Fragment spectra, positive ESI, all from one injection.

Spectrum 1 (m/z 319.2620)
strong (>30%): 87.043 [C4H7O2+] 113.058 [C6H9O2+] 319.261 [C21H35O2+ (precursor)]
medium (5-30%): 79.054 [C6H7+] 81.069 [C6H9+] 93.069 [C7H9+] 95.048 [C6H7O+] 95.085 [C7H11+] 105.068 [C8H9+] 107.083 114.061 119.085 [C9H11+] 121.099 [C9H13+] 123.116 [C9H15+] 131.085 [C10H11+] 133.101 [C10H13+] 135.115 [C10H15+] 139.074 [C8H11O2+] 145.099 [C11H13+] 147.116 [C11H15+] 149.130 [C11H17+] 163.148 [C12H19+] 183.137 [C11H19O2+] 219.210 223.167 [C14H23O2+ loss of C7H12] 245.224 [C18H29+ loss of C3H6O2] 283.241 301.250 [C21H33O+ loss of H2O]
Annotation: The ion is C21H35O2+. Retention 394 s.

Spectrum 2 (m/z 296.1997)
strong (>30%): 172.075 [C11H10NO+] 296.200 [C20H26NO+ (precursor)]
medium (5-30%): 159.068 173.081 [C11H11NO+•] 294.184
weak (<5%): 79.056 107.085 137.091 145.050 160.074 174.086 184.078 196.071 198.088 199.101 210.089 [C14H12NO+ loss of C6H14] 211.091 212.106 224.105 [C15H14NO+ loss of C5H12] 225.112 226.122 227.128 279.224
Annotation: The ion is C20H26NO+. Likely class: Quinolines and derivatives. Retention 321 s.

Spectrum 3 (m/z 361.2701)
strong (>30%): 153.127 [C10H17O+] 171.137 [C10H19O2+] 361.269 [C21H38NaO3+ (precursor)]
medium (5-30%): 111.114 135.115 [C10H15+] 154.130 172.139
weak (<5%): 81.069 [C6H9+] 85.100 93.070 95.083 99.086 101.058 111.083 115.075 [C6H11O2+] 125.095 129.090 129.125 136.117 137.134 189.147 [C10H21O3+] 220.055 230.161 281.296 313.229 342.255 359.003 359.669
Annotation: The ion is C21H38NaO3+. This ion alone may not settle the call. Retention 407 s.

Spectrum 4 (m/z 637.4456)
strong (>30%): 319.225 [C20H31O3+]
medium (5-30%): 255.211 273.220 [C19H29O+] 274.224 301.215 [C20H29O2+] 320.229
weak (<5%): 121.101 [C9H13+] 133.102 165.127 193.119 199.150 256.212 283.203 302.216 313.269 321.231 337.235 579.274 637.445 [C40H61O6+ (precursor)]
Annotation: The ion is C40H61O6+. Retention 321 s.

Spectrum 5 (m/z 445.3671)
strong (>30%): 165.090 [C10H13O2+] 427.355 428.362 [C29H48O2+•]
medium (5-30%): 83.085 [C6H11+] 111.116 [C8H15+] 149.094 163.112 164.083 166.093 177.092 179.103 203.109 203.143 205.121 [C13H17O2+] 219.135 [C14H19O2+] 345.276 [C23H37O2+] 429.367
weak (<5%): 81.069 133.099 147.117 165.053 175.147 189.089 191.105 233.151 399.329 425.376 445.372
Annotation: The ion is C29H49O3+. Likely class: Prenol lipids. Retention 486 s.
Ranked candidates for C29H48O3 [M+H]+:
- Cc1c(C)c2c(c(C)c1O)CCC(C)(CCCC(C)CCCC(C)CCCC(C)C=O)O2 (in silico), p=0.09
- CC(C)=CCCC(C)CCCC(C)CCCC(C)(O)CCC1=C(C)C(=O)C(C)=C(C)C1=O, p=0.03
- none of these, p=0.88

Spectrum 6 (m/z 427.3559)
strong (>30%): 165.090 [C10H13O2+] 427.355 [C29H47O2+ (precursor)]
medium (5-30%): 95.085 [C7H11+] 149.095 [C10H13O+] 166.092 177.088 205.121 [C13H17O2+] 345.277 [C23H37O2+ loss of C6H10]
weak (<5%): 81.068 [C6H9+] 83.085 [C6H11+] 97.100 109.101 137.095 [C9H13O+] 163.110 [C11H15O+] 187.112 189.166 191.105 [C12H15O2+] 203.105 203.142 219.136 [C14H19O2+] 231.137 [C15H19O2+] 245.151 [C16H21O2+] 261.187 289.211 301.209 331.263 399.327 409.350
Annotation: The ion is C29H47O2+. Likely class: Prenol lipids. Retention 448 s.
Ranked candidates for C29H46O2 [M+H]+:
- CC(C)=CCCC(C)=CCCC(C)CCCC1(C)CCc2c(C)c(O)c(C)c(C)c2O1, p=0.34
- none of these, p=0.66

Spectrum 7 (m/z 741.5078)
strong (>30%): 371.256 [C24H35O3+]
medium (5-30%): 121.064 [C8H9O+] 133.086 135.080 [C9H11O+] 177.117 193.047 219.172 [C15H23O+] 237.181 249.186 335.236 [C24H31O+] 353.245 [C24H33O2+] 372.261 737.491 738.507 739.342 739.376
weak (<5%): 147.084 157.096 159.078 175.110 [C12H15O+] 195.131 201.164 371.146 [C21H23O6+] 372.206 649.467 681.356 729.140 737.402
Annotation: The ion is C48H69O6+. Likely class: Steroids and steroid derivatives. Retention 341 s.

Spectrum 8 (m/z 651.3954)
strong (>30%): 153.126 [C10H17O+] 171.136 [C10H19O2+] 189.147 [C10H21O3+] 293.122 [C12H21O8+] 359.278
medium (5-30%): 85.027 111.043 [C6H7O2+] 129.053 [C6H9O3+] 135.115 [C10H15+] 147.064 [C6H11O4+] 153.054 [C8H9O3+] 154.130 172.140 239.090 257.102 275.111 [C12H19O7+] 294.124 341.266 [C20H37O4+] 360.279
weak (<5%): 83.047 133.085 136.122 157.049 171.066 190.152 201.072 213.071 240.092
Annotation: Likely formula C32H58O13 ([M+H]+, ion C32H59O13+). Likely class: Fatty Acyls. Retention 357 s.
Ranked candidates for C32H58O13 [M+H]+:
- Rha-Rha-C10-C10, CCCCCCCC(CC(=O)O)OC(=O)CC(CCCCCCC)OC1OC(C)C(O)C(O)C1OC1OC(C)C(O)C(O)C1O, p=0.49
- CCCCCCCC(CC(=O)O)OC(=O)CC(CCCCCCC)OC1OC(C)C(O)C(OC2OC(C)C(O)C(O)C2O)C1O, p=0.08
- none of these, p=0.43

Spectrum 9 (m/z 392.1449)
strong (>30%): 133.063 [C9H9O+] 135.059 [C9H8F+] 392.143 [C24H20F2NO2+ (precursor)]
medium (5-30%): 115.051 134.067 136.064 147.042 161.059 [C10H9O2+] 201.070 214.066 [C10H10F2NO2+] 364.149 [C23H20F2NO+ loss of CO]
weak (<5%): 105.069 [C8H9+] 107.046 162.061 202.072 216.061 244.091 [C15H12F2N+] 253.103 365.156
Annotation: Putatively Ezetimibe (C24H21F2NO3, [M+H-H2O]+): O=C1C(CCC(O)c2ccc(F)cc2)C(c2ccc(O)cc2)N1c1ccc(F)cc1 Regioisomers cannot be ruled out by MS2. Compound class: Lactams. Retention 301 s.

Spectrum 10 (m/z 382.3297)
strong (>30%): 118.084 [C5H12NO2+] 382.331 [C23H44NO3+ (precursor)]
medium (5-30%): 81.069 [C6H9+] 83.085 [C6H11+] 123.116 [C9H15+] 147.118 155.143 165.160 257.220 265.246 290.725 336.309 364.318 [C23H42NO2+ loss of H2O] 365.322
weak (<5%): 79.053 [C6H7+] 116.068 119.088 135.112 157.121 [C9H17O2+] 163.150 173.107 193.201 215.202 225.208 255.212 320.195 338.660 347.289
Annotation: Likely formula C23H43NO3 ([M+H]+, ion C23H44NO3+). Likely class: Carboxylic acids and derivatives. Retention 449 s.

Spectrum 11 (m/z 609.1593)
strong (>30%): 163.038 [C9H7O3+] 207.063 [C11H11O4+] 237.074 [C12H13O5+] 399.106 429.117
medium (5-30%): 135.043 [C8H7O2+] 149.023 164.041 193.048 [C10H9O4+] 208.062 238.078 341.063 [C18H13O7+] 385.088 [C20H17O8+] 400.107 430.120 577.131 [C30H25O12+ loss of CH4O] 578.143 591.148 592.159
weak (<5%): 133.094 190.121 194.050 209.064 225.073 [C11H13O5+] 349.234 373.094 386.102 607.356
Annotation: Likely formula C31H28O13 ([M+H]+, ion C31H29O13+). Retention 342 s.

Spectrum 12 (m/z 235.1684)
strong (>30%): 235.168 [C15H23O2+ (precursor)]
medium (5-30%): 179.106 [C11H15O2+ loss of C4H8]
weak (<5%): 81.073 109.097 119.082 149.134 156.904 161.952 163.075 179.071 180.115 181.111 182.869 195.102 212.950 213.935 216.184 217.193 219.136 [C14H19O2+ loss of CH4] 219.210 231.204
Annotation: Likely formula C15H22O2 ([M+H]+, ion C15H23O2+). Retention 355 s.
Ranked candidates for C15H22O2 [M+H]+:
- CCc1ccc(C(=O)OC(CC)C(C)C)cc1, p=0.13
- none of these, p=0.87

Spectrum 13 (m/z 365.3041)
strong (>30%): 81.069 [C6H9+] 83.085 [C6H11+] 95.084 [C7H11+] 107.085 [C8H11+] 121.098 135.115 [C10H15+] 287.271 [C21H35+ loss of C2H6O3] 305.282 [C21H37O+ loss of C2H4O2] 365.299 [C23H41O3+ (precursor)]
medium (5-30%): 79.054 [C6H7+] 91.053 [C7H7+] 93.070 97.062 97.098 105.045 109.099 123.115 [C9H15+] 133.100 [C10H13+] 134.099 149.132 [C11H17+] 151.148 [C11H19+] 161.132 [C12H17+] 163.144 165.166 191.180 205.192 288.276 363.292
Annotation: The ion is C23H41O3+. Retention 435 s.

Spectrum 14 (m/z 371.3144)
strong (>30%): 129.054 [C6H9O3+]
medium (5-30%): 84.049 101.062 111.043 [C6H7O2+] 147.066 241.178 [C14H25O3+] 259.194 352.356 369.319
weak (<5%): 97.102 101.048 109.102 112.042 130.045 131.061 135.120 151.111 [C10H15O+] 161.053 250.968 275.280 282.314 297.299 299.068 351.305 353.360 355.279 356.260 369.227
Annotation: The ion is C22H43O4+. Retention 501 s.

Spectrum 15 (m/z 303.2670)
strong (>30%): 81.032 [C5H5O+] 303.266 [C21H35O+ (precursor)]
medium (5-30%): 79.054 [C6H7+] 81.069 [C6H9+] 83.083 91.054 [C7H7+] 93.068 [C7H9+] 95.047 95.084 [C7H11+] 97.101 [C7H13+] 107.084 [C8H11+] 109.100 [C8H13+] 119.084 [C9H11+] 121.063 [C8H9O+] 121.100 [C9H13+] 123.080 [C8H11O+] 123.115 [C9H15+] 131.083 133.098 135.115 137.094 [C9H13O+] 137.130 [C10H17+] 145.100 [C11H13+] 147.115 [C11H15+] 149.131 [C11H17+] 159.117 203.179 [C15H23+] 285.258
Annotation: The ion is C21H35O+. Retention 440 s.
Ranked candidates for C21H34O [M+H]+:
- 2-[(8Z,11Z)-heptadeca-8,11-dienyl]furan, CCCCCC=CCC=CCCCCCCCc1ccco1, p=0.11
- none of these, p=0.89

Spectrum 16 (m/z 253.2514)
strong (>30%): 141.126 [C9H17O+] 253.251 [C17H33O+ (precursor)]
medium (5-30%): 81.069 [C6H9+] 83.084 [C6H11+] 97.100 [C7H13+] 109.100 [C8H13+] 111.116 [C8H15+] 123.116 [C9H15+] 142.130 169.155 235.239 [C17H31+ loss of H2O]
weak (<5%): 82.071 85.057 95.083 99.114 110.104 125.129 137.127 138.152 139.150 140.909 143.145 151.118 151.147 [C11H19+] 157.098 183.176 196.143 236.255
Annotation: The ion is C17H33O+. Retention 399 s.

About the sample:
Organism or sample type: Homo sapiens
Mass spectrometer: maXis impact HD
Material: stool (fecal swab)
Extract: 90% ethanol-water
Method: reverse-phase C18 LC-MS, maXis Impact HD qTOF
Dataset: American Gut Phase 1 - Metabolomics
Keywords: human, stool, fecal, metabolome
